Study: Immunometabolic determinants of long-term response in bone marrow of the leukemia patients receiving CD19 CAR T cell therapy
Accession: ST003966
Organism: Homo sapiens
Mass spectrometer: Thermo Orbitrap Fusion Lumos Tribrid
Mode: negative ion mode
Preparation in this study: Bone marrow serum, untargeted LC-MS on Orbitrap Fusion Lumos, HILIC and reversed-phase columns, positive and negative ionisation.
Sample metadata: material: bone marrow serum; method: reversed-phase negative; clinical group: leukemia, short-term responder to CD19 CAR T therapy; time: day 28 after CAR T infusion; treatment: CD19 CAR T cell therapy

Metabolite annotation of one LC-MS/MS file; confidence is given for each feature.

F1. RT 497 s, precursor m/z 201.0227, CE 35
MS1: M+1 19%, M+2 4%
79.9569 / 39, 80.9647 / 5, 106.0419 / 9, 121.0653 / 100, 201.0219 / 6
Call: Formula C8H10O4S ([M-H]-), rings plus double bonds: 4. No structure assigned.
Fragment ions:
- m/z 80.9647 HO3S-
- m/z 121.0653 C8H9O- loss of SO3
- m/z 201.0219 C8H9O4S- precursor

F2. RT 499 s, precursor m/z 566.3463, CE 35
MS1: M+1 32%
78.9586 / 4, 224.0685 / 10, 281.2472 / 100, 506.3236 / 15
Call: Level 3: LPC 18:1 | C26H52NO7P | [M+HCOO]-. Double-bond position and branching are not determined.
Fragment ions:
- m/z 224.0685 C7H15NO5P-
- m/z 281.2472 C18H33O2-
- m/z 506.3236 C25H49NO7P- loss of C2H4O2

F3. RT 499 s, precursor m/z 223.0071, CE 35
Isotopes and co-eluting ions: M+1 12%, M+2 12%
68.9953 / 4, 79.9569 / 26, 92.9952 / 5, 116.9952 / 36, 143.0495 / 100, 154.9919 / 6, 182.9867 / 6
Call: C10H7O4S-; most likely C10H8O4S as [M-H]-. No structure assigned. Likely class: Naphthalenes.
Chance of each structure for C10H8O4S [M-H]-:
- 2-naphthyl sulfate, O=S(=O)(O)Oc1ccc2ccccc2c1 6%
- naphthalen-1-yl hydrogen sulfate, O=S(=O)(O)Oc1cccc2ccccc12 5%
- none of these 89%
Fragment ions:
- m/z 143.0495 C10H7O- loss of SO3

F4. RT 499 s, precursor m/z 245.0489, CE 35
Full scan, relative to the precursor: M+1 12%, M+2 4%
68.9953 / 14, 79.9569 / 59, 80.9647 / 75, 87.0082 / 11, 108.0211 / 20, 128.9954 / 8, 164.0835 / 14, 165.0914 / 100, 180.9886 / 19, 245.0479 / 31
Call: C10H13O5S-; most likely C10H14O5S as [M-H]-. No structure assigned. Likely class: Organic sulfuric acids and derivatives.
Chance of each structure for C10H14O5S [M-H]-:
- (3-tert-butyl-4-hydroxyphenyl) hydrogen sulfate, CC(C)(C)c1cc(OS(=O)(=O)O)ccc1O 23%
- (2-tert-butyl-4-hydroxyphenyl) hydrogen sulfate, CC(C)(C)c1cc(O)ccc1OS(=O)(=O)O (in silico) 6%
- none of these 71%
Fragment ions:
- m/z 80.9647 HO3S-
- m/z 87.0082 C3H3O3-
- m/z 108.0211 C6H4O2-•
- m/z 164.0835 C10H12O2-•
- m/z 165.0914 C10H13O2- loss of SO3
- m/z 245.0479 C10H13O5S- precursor

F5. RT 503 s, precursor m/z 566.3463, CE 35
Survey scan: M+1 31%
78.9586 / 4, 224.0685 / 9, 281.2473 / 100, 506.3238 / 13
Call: lysophosphatidylcholine; LPC 18:1; C26H52NO7P; [M+HCOO]-.
Fragment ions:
- m/z 78.9586 O3P-
- m/z 224.0685 C7H15NO5P-
- m/z 281.2473 C18H33O2-
- m/z 506.3238 C25H49NO7P- loss of C2H4O2

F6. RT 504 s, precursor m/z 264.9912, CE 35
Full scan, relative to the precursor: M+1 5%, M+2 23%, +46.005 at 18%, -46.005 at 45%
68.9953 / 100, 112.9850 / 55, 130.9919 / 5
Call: Unassigned.

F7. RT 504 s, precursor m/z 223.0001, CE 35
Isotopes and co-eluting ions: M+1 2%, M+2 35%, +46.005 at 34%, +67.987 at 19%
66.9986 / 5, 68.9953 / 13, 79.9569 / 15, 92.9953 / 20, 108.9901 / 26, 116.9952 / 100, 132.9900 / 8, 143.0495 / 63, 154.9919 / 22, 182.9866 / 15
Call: Ion formula C6H2F7O-; adduct and structure open.
Fragment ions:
- m/z 66.9986 C4F-
- m/z 68.9953 CF3-
- m/z 92.9953 C3F3-
- m/z 108.9901 C3F3O-
- m/z 116.9952 C5F3-
- m/z 154.9919 C5F5- loss of CH2F2O

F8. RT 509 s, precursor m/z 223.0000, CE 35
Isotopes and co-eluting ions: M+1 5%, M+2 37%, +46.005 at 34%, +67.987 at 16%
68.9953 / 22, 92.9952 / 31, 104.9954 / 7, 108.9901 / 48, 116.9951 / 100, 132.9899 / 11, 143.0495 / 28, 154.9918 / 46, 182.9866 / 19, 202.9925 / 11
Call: C6H2F7O-; most likely C6H3F7O as [M-H]-. No structure assigned.
Fragment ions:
- m/z 68.9953 CF3-
- m/z 92.9952 C3F3-
- m/z 104.9954 C4F3-
- m/z 108.9901 C3F3O-
- m/z 116.9951 C5F3-
- m/z 154.9918 C5F5- loss of CH2F2O
- m/z 202.9925 C6HF6O- loss of HF

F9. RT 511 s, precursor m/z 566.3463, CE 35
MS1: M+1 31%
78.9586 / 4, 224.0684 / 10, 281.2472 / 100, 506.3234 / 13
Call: LPC 18:1, C26H52NO7P, [M+HCOO]-; lysophosphatidylcholine by its class-specific fragments. Double-bond position and branching are not determined.
Fragment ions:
- m/z 78.9586 O3P-
- m/z 224.0684 C7H15NO5P-
- m/z 281.2472 C18H33O2-
- m/z 506.3234 C25H49NO7P- loss of C2H4O2

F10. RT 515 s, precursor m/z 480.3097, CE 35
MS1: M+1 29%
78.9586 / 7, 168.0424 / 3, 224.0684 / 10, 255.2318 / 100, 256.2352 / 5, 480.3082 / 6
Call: Ion formula C23H47NO7P-; adduct and structure open. Likely class: Glycerophospholipids.
Fragment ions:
- m/z 78.9586 O3P-
- m/z 224.0684 C7H15NO5P-
- m/z 255.2318 C16H31O2-
- m/z 480.3082 C23H47NO7P- precursor

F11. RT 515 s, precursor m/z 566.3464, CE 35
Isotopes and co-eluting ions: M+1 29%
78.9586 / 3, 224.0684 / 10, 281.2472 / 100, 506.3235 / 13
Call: lysophosphatidylcholine; LPC 18:1; C26H52NO7P; [M+HCOO]-. Double-bond position and branching are not determined.
Fragment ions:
- m/z 224.0684 C7H15NO5P-
- m/z 281.2472 C18H33O2-
- m/z 506.3235 C25H49NO7P- loss of C2H4O2

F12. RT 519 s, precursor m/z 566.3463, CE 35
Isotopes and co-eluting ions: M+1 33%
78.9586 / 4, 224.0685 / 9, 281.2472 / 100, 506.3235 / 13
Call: Level 3: LPC 18:1 | C26H52NO7P | [M+HCOO]-.
Fragment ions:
- m/z 224.0685 C7H15NO5P-
- m/z 281.2472 C18H33O2-
- m/z 506.3235 C25H49NO7P- loss of C2H4O2

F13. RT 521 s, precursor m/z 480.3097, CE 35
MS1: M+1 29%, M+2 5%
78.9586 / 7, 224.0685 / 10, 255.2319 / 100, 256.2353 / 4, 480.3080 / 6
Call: Ion formula C23H47NO7P-; adduct and structure open. Likely class: Glycerophospholipids.
Fragment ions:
- m/z 78.9586 O3P-
- m/z 224.0685 C7H15NO5P-
- m/z 255.2319 C16H31O2-
- m/z 480.3080 C23H47NO7P- precursor

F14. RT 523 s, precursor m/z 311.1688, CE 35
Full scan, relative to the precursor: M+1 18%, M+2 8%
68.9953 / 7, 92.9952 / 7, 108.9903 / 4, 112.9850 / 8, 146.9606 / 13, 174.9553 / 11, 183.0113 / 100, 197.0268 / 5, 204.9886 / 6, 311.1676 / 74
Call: C17H27O3S-; most likely C17H28O3S as [M-H]-. No structure assigned. Likely class: Benzene and substituted derivatives.
Chance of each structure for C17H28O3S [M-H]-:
- 4-undecan-3-ylbenzenesulfonic acid, CCCCCCCCC(CC)c1ccc(S(=O)(=O)O)cc1 12%
- 4-undecan-6-ylbenzenesulfonic acid, CCCCCC(CCCCC)c1ccc(S(=O)(=O)O)cc1 11%
- 4-undecan-2-ylbenzenesulfonic acid, CCCCCCCCCC(C)c1ccc(S(=O)(=O)O)cc1 6%
- C11-LAS, CCCCCCC(CCCC)c1ccc(S(=O)(=O)O)cc1 5%
- none of these 66%
Fragment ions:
- m/z 183.0113 C8H7O3S-
- m/z 197.0268 C9H9O3S-
- m/z 311.1676 C17H27O3S- precursor

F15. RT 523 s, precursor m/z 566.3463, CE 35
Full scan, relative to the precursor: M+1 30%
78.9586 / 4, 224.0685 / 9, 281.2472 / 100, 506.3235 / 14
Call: Level 3: LPC 18:1 | C26H52NO7P | [M+HCOO]-.
Fragment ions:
- m/z 78.9586 O3P-
- m/z 224.0685 C7H15NO5P-
- m/z 281.2472 C18H33O2-
- m/z 506.3235 C25H49NO7P- loss of C2H4O2

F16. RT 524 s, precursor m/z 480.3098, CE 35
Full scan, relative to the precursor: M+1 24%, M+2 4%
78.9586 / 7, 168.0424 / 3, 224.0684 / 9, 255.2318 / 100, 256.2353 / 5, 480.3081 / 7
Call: Ion formula C23H47NO7P-; adduct and structure open. Likely class: Glycerophospholipids.
Fragment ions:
- m/z 78.9586 O3P-
- m/z 224.0684 C7H15NO5P-
- m/z 255.2318 C16H31O2-
- m/z 480.3081 C23H47NO7P- precursor

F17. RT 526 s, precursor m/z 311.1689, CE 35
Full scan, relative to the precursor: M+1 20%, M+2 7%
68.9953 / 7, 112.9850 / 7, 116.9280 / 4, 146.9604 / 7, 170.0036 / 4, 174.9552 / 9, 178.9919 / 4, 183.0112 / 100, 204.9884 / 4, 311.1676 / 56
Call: C17H27O3S-; most likely C17H28O3S as [M-H]-. No structure assigned. Likely class: Benzene and substituted derivatives.
Chance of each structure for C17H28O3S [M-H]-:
- 4-undecan-3-ylbenzenesulfonic acid, CCCCCCCCC(CC)c1ccc(S(=O)(=O)O)cc1 12%
- 4-undecan-6-ylbenzenesulfonic acid, CCCCCC(CCCCC)c1ccc(S(=O)(=O)O)cc1 11%
- 4-undecan-2-ylbenzenesulfonic acid, CCCCCCCCCC(C)c1ccc(S(=O)(=O)O)cc1 6%
- C11-LAS, CCCCCCC(CCCC)c1ccc(S(=O)(=O)O)cc1 5%
- none of these 66%
Fragment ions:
- m/z 183.0112 C8H7O3S-
- m/z 311.1676 C17H27O3S- precursor

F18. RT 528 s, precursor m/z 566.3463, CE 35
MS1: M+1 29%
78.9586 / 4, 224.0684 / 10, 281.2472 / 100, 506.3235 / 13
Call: Lipid: LPC 18:1 (C26H52NO7P, [M+HCOO]-).
Fragment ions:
- m/z 224.0684 C7H15NO5P-
- m/z 281.2472 C18H33O2-
- m/z 506.3235 C25H49NO7P- loss of C2H4O2

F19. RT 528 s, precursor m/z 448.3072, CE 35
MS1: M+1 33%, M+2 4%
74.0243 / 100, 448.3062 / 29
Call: [M-H]- of C26H43NO5: Glycoursodeoxycholic acid, CC(CCC(=O)NCC(=O)O)C1CCC2C3C(O)CC4CC(O)CCC4(C)C3CCC12C, or an isomer much like it. Likely class: Steroids and steroid derivatives.
Chance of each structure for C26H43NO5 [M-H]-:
- glycodeoxycholic acid, CC(CCC(=O)NCC(=O)O)C1CCC2C3CCC4CC(O)CCC4(C)C3CC(O)C12C 30%
- Glycoursodeoxycholic acid, CC(CCC(=O)NCC(=O)O)C1CCC2C3C(O)CC4CC(O)CCC4(C)C3CCC12C 10%
- Glycohyodeoxycholic acid, CC(CCC(=O)NCC(=O)O)C1CCC2C3CC(O)C4CC(O)CCC4(C)C3CCC12C 7%
- none of these 53%
Fragment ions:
- m/z 74.0243 C2H4NO2-
- m/z 448.3062 C26H42NO5- precursor

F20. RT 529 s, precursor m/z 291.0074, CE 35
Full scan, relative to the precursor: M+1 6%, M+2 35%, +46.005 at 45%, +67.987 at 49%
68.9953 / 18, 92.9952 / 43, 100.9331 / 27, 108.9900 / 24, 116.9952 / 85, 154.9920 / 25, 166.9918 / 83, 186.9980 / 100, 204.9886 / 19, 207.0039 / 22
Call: Unknown.

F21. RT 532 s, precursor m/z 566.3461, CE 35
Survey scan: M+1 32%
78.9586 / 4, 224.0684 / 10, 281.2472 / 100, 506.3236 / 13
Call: lysophosphatidylcholine; LPC 18:1; C26H52NO7P; [M+HCOO]-.
Fragment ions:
- m/z 78.9586 O3P-
- m/z 224.0684 C7H15NO5P-
- m/z 281.2472 C18H33O2-
- m/z 506.3236 C25H49NO7P- loss of C2H4O2

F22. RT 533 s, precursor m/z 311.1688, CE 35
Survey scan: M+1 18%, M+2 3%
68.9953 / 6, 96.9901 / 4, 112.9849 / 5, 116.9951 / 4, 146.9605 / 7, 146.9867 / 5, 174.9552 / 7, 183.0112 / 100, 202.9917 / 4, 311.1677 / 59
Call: C17H27O3S-; most likely C17H28O3S as [M-H]-. No structure assigned. Likely class: Benzene and substituted derivatives.
Chance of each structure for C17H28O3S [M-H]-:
- 4-undecan-3-ylbenzenesulfonic acid, CCCCCCCCC(CC)c1ccc(S(=O)(=O)O)cc1 12%
- 4-undecan-6-ylbenzenesulfonic acid, CCCCCC(CCCCC)c1ccc(S(=O)(=O)O)cc1 11%
- 4-undecan-2-ylbenzenesulfonic acid, CCCCCCCCCC(C)c1ccc(S(=O)(=O)O)cc1 6%
- C11-LAS, CCCCCCC(CCCC)c1ccc(S(=O)(=O)O)cc1 5%
- none of these 66%
Fragment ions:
- m/z 183.0112 C8H7O3S-
- m/z 311.1677 C17H27O3S- precursor

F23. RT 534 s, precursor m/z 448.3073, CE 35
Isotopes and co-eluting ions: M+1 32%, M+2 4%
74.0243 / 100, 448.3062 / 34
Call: Ion formula C26H42NO5-; adduct and structure open. Likely class: Steroids and steroid derivatives.
Fragment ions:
- m/z 74.0243 C2H4NO2-
- m/z 448.3062 C26H42NO5- precursor

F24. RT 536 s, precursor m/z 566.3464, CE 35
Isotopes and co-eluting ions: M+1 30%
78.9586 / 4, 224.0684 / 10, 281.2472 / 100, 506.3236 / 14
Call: Lipid: LPC 18:1 (C26H52NO7P, [M+HCOO]-).
Fragment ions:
- m/z 78.9586 O3P-
- m/z 224.0684 C7H15NO5P-
- m/z 281.2472 C18H33O2-
- m/z 506.3236 C25H49NO7P- loss of C2H4O2

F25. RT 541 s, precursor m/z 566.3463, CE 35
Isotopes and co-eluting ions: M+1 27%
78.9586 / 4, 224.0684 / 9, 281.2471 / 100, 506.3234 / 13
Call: Level 3: LPC 18:1 | C26H52NO7P | [M+HCOO]-.
Fragment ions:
- m/z 78.9586 O3P-
- m/z 224.0684 C7H15NO5P-
- m/z 281.2471 C18H33O2-
- m/z 506.3234 C25H49NO7P- loss of C2H4O2

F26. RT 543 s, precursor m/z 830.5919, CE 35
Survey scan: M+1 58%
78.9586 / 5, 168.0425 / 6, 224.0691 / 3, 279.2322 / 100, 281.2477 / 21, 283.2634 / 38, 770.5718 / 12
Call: C45H85NO10P-; most likely C44H84NO8P as [M+HCOO]-. No structure assigned. Likely class: Glycerophospholipids.
Fragment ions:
- m/z 78.9586 O3P-
- m/z 168.0425 C4H11NO4P-
- m/z 279.2322 C18H31O2-
- m/z 281.2477 C18H33O2-
- m/z 283.2634 C18H35O2-

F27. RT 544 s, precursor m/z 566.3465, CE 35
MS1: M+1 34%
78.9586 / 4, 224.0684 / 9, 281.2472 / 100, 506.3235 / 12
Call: [M+HCOO]- of LPC 18:1, C26H52NO7P (rule-based lipid annotation). The chain is known only by its carbons and double bonds.
Fragment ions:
- m/z 78.9586 O3P-
- m/z 224.0684 C7H15NO5P-
- m/z 281.2472 C18H33O2-
- m/z 506.3235 C25H49NO7P- loss of C2H4O2

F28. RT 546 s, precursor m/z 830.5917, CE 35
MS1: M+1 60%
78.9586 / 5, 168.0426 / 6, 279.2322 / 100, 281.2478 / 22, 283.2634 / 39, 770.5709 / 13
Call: Level 3: PC 36:2 | C44H84NO8P | [M+HCOO]-.
Fragment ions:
- m/z 78.9586 O3P-
- m/z 168.0426 C4H11NO4P-
- m/z 279.2322 C18H31O2-
- m/z 281.2478 C18H33O2-
- m/z 283.2634 C18H35O2-

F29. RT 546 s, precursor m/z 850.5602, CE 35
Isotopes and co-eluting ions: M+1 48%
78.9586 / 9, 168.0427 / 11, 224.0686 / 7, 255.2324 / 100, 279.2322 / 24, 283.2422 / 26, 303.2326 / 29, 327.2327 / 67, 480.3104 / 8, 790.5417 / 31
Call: Lipid PC 38:6 (C46H80NO8P, [M+HCOO]-); chains and positions are not fixed.
Fragment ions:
- m/z 78.9586 O3P-
- m/z 168.0427 C4H11NO4P-
- m/z 224.0686 C7H15NO5P-
- m/z 255.2324 C16H31O2-
- m/z 279.2322 C18H31O2-
- m/z 283.2422 C21H31-
- m/z 480.3104 C30H42NO4-

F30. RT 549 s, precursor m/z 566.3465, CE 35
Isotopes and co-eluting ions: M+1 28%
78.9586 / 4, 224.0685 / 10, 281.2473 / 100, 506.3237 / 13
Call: Fragments are those of a lysophosphatidylcholine. Mass fits LPC 18:1, C26H52NO7P, as [M+HCOO]-.
Fragment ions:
- m/z 224.0685 C7H15NO5P-
- m/z 281.2473 C18H33O2-
- m/z 506.3237 C25H49NO7P- loss of C2H4O2
